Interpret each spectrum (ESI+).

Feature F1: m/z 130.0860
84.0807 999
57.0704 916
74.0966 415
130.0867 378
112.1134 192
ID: The ion is C6H12NO2+. Observed at 14.4 min. Collision energy 53.
Fragment ions: 130.0867: C6H12NO2+ (precursor); 84.0807: C5H10N+; 74.0966: C4H12N+; 57.0704: C4H9+
Candidates for C6H11NO2 [M+H]+, with the chance of each: 10% Pipecolic acid, O=C(O)C1CCCCN1; 90% something else

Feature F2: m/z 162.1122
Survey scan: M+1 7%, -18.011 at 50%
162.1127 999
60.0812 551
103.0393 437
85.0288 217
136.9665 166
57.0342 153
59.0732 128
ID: The ion is C7H16NO3+. Observed at 14.5 min. Collision energy 53.
Fragment ions: 162.1127: C7H16NO3+ (precursor); 103.0393: C4H7O3+; 85.0288: C4H5O2+; 60.0812: C3H10N+; 57.0342: C3H5O+

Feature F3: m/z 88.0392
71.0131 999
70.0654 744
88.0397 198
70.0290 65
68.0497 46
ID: The ion is C3H6NO2+. Observed at 14.5 min. Collision energy 53.
Fragment ions: 88.0397: C3H6NO2+ (precursor); 71.0131: C3H3O2+; 70.0290: C3H4NO+

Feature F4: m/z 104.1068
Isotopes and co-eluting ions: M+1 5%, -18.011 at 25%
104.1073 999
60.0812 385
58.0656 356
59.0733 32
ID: Choline, C[N+](C)(C)CCO; C5H14NO, [M]+. No standard was run. Observed at 14.5 min. Collision energy 53.
Fragment ions: 104.1073: C5H14NO+ (precursor); 60.0812: C3H10N+ protonated trimethylamine; 58.0656: C3H8N+ dimethyliminium
Candidates for C5H14NO [M]+, with the chance of each: 92% Choline, C[N+](C)(C)CCO; 8% something else

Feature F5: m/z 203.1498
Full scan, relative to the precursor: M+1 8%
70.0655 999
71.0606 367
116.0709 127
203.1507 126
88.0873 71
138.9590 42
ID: Likely formula C8H18N4O2 ([M+H]+, ion C8H19N4O2+). Observed at 14.6 min. Collision energy 53.
Fragment ions: 203.1507: C8H19N4O2+ (precursor); 116.0709: C5H10NO2+; 88.0873: C3H10N3+; 71.0606: C3H7N2+; 70.0655: C4H8N+
Candidates for C8H18N4O2 [M+H]+, with the chance of each: 26% Symmetric dimethylarginine, CN=C(NC)NCCCC(N)C(=O)O; 6% C[N+](C)=C(N)NCCCC(N)C(=O)[O-]; 68% something else

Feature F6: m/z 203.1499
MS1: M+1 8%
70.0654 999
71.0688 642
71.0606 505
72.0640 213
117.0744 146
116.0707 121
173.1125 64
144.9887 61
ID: Likely formula C8H18N4O2 ([M+H]+, ion C8H19N4O2+). Likely class: Carboxylic acids and derivatives. Observed at 14.7 min. Collision energy 53.
Fragment ions: 116.0707: C5H10NO2+; 71.0606: C3H7N2+; 70.0654: C4H8N+
Candidates for C8H18N4O2 [M+H]+, with the chance of each: 38% Symmetric dimethylarginine, CN=C(NC)NCCCC(N)C(=O)O; 5% C[N+](C)=C(N)NCCCC(N)C(=O)[O-]; 57% something else

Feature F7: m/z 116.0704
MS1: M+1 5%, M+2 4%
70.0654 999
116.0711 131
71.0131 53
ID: Likely formula C5H9NO2 ([M+H]+, ion C5H10NO2+). Observed at 14.7 min. Collision energy 53.
Fragment ions: 116.0711: C5H10NO2+ (precursor); 71.0131: C3H3O2+; 70.0654: C4H8N+
Candidates for C5H9NO2 [M+H]+, with the chance of each: 45% Proline, O=C(O)C1CCCN1; 55% something else

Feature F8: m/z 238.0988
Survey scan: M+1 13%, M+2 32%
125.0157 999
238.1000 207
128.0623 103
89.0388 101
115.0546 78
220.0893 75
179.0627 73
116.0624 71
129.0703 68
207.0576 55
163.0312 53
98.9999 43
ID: [M+H]+ of Ketamine (C13H16ClNO); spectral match. c1cccc(Cl)c1C1(NC)CCCCC1=O. Observed at 14.8 min. Collision energy 53.
Fragment ions: 238.1000: C13H17ClNO+ (precursor); 163.0312: C10H8Cl+; 129.0703: C10H9+; 128.0623: C10H8+•; 125.0157: C7H6Cl+ chlorobenzyl; 115.0546: C9H7+; 98.9999: C5H4Cl+; 89.0388: C7H5+

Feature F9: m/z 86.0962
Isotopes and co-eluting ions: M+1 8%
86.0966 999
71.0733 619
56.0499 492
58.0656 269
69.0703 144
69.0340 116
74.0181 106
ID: The ion is C5H12N+. Observed at 14.8 min. Collision energy 53.
Fragment ions: 86.0966: C5H12N+ (precursor); 69.0703: C5H9+; 58.0656: C3H8N+; 56.0499: C3H6N+

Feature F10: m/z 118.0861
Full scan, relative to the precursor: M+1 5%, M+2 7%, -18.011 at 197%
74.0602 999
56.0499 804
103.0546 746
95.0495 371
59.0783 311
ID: The ion is C5H12NO2+. Observed at 14.8 min. Collision energy 53.
Fragment ions: 74.0602: C3H8NO+; 56.0499: C3H6N+

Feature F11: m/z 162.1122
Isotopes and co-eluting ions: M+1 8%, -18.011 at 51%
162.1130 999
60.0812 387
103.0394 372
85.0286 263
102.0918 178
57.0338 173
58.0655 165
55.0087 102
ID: The ion is C7H16NO3+. Likely class: Organonitrogen compounds. Observed at 14.9 min. Collision energy 53.
Fragment ions: 162.1130: C7H16NO3+ (precursor); 103.0394: C4H7O3+; 102.0918: C5H12NO+; 85.0286: C4H5O2+; 60.0812: C3H10N+; 58.0655: C3H8N+; 57.0338: C3H5O+

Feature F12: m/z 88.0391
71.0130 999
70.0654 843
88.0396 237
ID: The ion is C3H6NO2+. Observed at 14.9 min. Collision energy 53.
Fragment ions: 88.0396: C3H6NO2+ (precursor); 71.0130: C3H3O2+

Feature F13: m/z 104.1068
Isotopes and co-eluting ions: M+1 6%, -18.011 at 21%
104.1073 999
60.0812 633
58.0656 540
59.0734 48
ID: Choline, C[N+](C)(C)CCO; C5H14NO, [M]+. No standard was run. Observed at 14.9 min. Collision energy 53.
Fragment ions: 104.1073: C5H14NO+ (precursor); 60.0812: C3H10N+ protonated trimethylamine; 58.0656: C3H8N+ dimethyliminium
Candidates for C5H14NO [M]+, with the chance of each: 92% Choline, C[N+](C)(C)CCO; 8% something else

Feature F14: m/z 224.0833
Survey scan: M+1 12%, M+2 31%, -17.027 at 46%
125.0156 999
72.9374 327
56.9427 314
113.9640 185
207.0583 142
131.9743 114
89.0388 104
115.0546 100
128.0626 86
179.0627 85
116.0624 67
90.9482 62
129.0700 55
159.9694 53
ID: The ion is C12H15ClNO+. Likely class: Benzene and substituted derivatives. Observed at 15.0 min. Collision energy 53.
Fragment ions: 207.0583: C12H12ClO+; 179.0627: C11H12Cl+; 129.0700: C10H9+; 125.0156: C7H6Cl+; 115.0546: C9H7+; 89.0388: C7H5+

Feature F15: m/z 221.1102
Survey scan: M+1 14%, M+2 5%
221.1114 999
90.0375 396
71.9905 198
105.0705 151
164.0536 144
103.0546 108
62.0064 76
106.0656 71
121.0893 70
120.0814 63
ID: C12H16N2S, seen as [M+H]+. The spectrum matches Xylazine, Cc1cccc(C)c1NC1=NCCCS1 (MSI level 2). Observed at 15.0 min. Collision energy 53.
Fragment ions: 221.1114: C12H17N2S+ (precursor); 164.0536: C9H10NS+; 121.0893: C8H11N+•; 120.0814: C8H10N+; 106.0656: C7H8N+; 105.0705: C8H9+; 103.0546: C8H7+; 90.0375: C3H8NS+; 71.9905: C2H2NS+; 62.0064: CH4NS+

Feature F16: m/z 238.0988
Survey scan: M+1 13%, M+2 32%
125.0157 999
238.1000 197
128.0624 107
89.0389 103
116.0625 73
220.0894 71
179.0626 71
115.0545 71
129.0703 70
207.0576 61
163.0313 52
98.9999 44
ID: Putatively Ketamine (C13H16ClNO, [M+H]+): CNC1(c2ccccc2Cl)CCCCC1=O. Observed at 15.2 min. Collision energy 53.
Fragment ions: 238.1000: C13H17ClNO+ (precursor); 163.0313: C10H8Cl+; 129.0703: C10H9+; 128.0624: C10H8+•; 125.0157: C7H6Cl+ chlorobenzyl; 115.0545: C9H7+; 98.9999: C5H4Cl+; 89.0389: C7H5+

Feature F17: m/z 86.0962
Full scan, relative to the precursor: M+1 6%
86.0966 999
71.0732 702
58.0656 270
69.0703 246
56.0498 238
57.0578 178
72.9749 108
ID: The ion is C5H12N+. May be an in-source fragment. Observed at 15.2 min. Collision energy 53.
Fragment ions: 86.0966: C5H12N+ (precursor); 69.0703: C5H9+; 58.0656: C3H8N+; 56.0498: C3H6N+

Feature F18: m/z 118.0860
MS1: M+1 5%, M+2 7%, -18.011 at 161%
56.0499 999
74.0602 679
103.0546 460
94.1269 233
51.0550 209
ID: The ion is C5H12NO2+. Observed at 15.2 min. Collision energy 53.
Fragment ions: 74.0602: C3H8NO+; 56.0499: C3H6N+

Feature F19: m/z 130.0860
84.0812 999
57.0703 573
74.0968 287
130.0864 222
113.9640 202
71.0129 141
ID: The ion is C6H12NO2+. May be an in-source fragment. Observed at 15.2 min. Collision energy 53.
Fragment ions: 130.0864: C6H12NO2+ (precursor); 84.0812: C5H10N+; 74.0968: C4H12N+; 71.0129: C3H3O2+; 57.0703: C4H9+

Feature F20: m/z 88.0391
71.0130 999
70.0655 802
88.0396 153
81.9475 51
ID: The ion is C3H6NO2+. Observed at 15.3 min. Collision energy 53.
Fragment ions: 88.0396: C3H6NO2+ (precursor); 71.0130: C3H3O2+

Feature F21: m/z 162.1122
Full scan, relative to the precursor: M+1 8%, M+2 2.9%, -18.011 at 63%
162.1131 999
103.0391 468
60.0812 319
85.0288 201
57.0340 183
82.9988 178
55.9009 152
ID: The ion is C7H16NO3+. Observed at 15.3 min. Collision energy 53.
Fragment ions: 162.1131: C7H16NO3+ (precursor); 103.0391: C4H7O3+; 85.0288: C4H5O2+; 60.0812: C3H10N+; 57.0340: C3H5O+

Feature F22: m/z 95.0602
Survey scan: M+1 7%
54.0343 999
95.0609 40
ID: The ion is C5H7N2+. Observed at 15.3 min. Collision energy 53.
Fragment ions: 95.0609: C5H7N2+ (precursor); 54.0343: C3H4N+

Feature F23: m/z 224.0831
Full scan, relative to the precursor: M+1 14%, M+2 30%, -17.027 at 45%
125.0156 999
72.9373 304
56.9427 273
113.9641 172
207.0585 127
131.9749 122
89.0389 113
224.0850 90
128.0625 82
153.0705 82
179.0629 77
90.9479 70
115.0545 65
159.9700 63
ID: The ion is C12H15ClNO+. Observed at 15.4 min. Collision energy 53.
Fragment ions: 224.0850: C12H15ClNO+ (precursor); 207.0585: C12H12ClO+; 179.0629: C11H12Cl+; 125.0156: C7H6Cl+; 115.0545: C9H7+; 89.0389: C7H5+

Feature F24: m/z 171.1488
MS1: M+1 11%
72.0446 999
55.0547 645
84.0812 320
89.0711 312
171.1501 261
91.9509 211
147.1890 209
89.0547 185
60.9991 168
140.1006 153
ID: Likely formula C9H18N2O ([M+H]+, ion C9H19N2O+). Observed at 15.4 min. Collision energy 53.
Fragment ions: 171.1501: C9H19N2O+ (precursor); 89.0711: C3H9N2O+; 84.0812: C5H10N+; 72.0446: C3H6NO+; 55.0547: C4H7+

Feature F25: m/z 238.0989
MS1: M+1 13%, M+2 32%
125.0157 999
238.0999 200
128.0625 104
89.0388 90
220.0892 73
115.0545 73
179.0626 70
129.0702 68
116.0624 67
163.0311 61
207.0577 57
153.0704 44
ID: Neutral formula C13H16ClNO ([M+H]+); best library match Ketamine, SMILES O=C1CCCCC1(NC)c1ccccc1Cl. Observed at 15.5 min. Collision energy 53.
Fragment ions: 238.0999: C13H17ClNO+ (precursor); 163.0311: C10H8Cl+; 129.0702: C10H9+; 128.0625: C10H8+•; 125.0157: C7H6Cl+ chlorobenzyl; 115.0545: C9H7+; 89.0388: C7H5+

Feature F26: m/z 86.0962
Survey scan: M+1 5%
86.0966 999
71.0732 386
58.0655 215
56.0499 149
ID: The ion is C5H12N+. May be an in-source fragment. Observed at 15.5 min. Collision energy 53.
Fragment ions: 86.0966: C5H12N+ (precursor); 58.0655: C3H8N+; 56.0499: C3H6N+

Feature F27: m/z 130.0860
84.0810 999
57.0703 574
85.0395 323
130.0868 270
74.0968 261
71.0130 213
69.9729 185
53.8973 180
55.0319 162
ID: The ion is C6H12NO2+. May be an in-source fragment. Observed at 15.6 min. Collision energy 53.
Fragment ions: 130.0868: C6H12NO2+ (precursor); 84.0810: C5H10N+; 74.0968: C4H12N+; 71.0130: C3H3O2+; 57.0703: C4H9+

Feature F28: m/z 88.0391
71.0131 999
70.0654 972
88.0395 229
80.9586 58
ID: The ion is C3H6NO2+. Observed at 15.7 min. Collision energy 53.
Fragment ions: 88.0395: C3H6NO2+ (precursor); 71.0131: C3H3O2+

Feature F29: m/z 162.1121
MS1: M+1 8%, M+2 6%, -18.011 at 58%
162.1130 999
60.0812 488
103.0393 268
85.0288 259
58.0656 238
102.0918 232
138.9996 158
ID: The ion is C7H16NO3+. Likely class: Organonitrogen compounds. Observed at 15.7 min. Collision energy 53.
Fragment ions: 162.1130: C7H16NO3+ (precursor); 103.0393: C4H7O3+; 102.0918: C5H12NO+; 85.0288: C4H5O2+; 60.0812: C3H10N+; 58.0656: C3H8N+

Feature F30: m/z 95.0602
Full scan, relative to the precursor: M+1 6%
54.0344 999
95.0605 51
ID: The ion is C5H7N2+. Observed at 15.7 min. Collision energy 53.
Fragment ions: 95.0605: C5H7N2+ (precursor); 54.0344: C3H4N+

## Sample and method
Organism: Rattus norvegicus
Acquired on: Thermo Q Exactive Orbitrap
Treatment: fluoxetine
Dose: 15 mg/kg/day
Time: 3 weeks treatment
Material: serum
Health: control (group housed)
Sample: group: Control
Dataset: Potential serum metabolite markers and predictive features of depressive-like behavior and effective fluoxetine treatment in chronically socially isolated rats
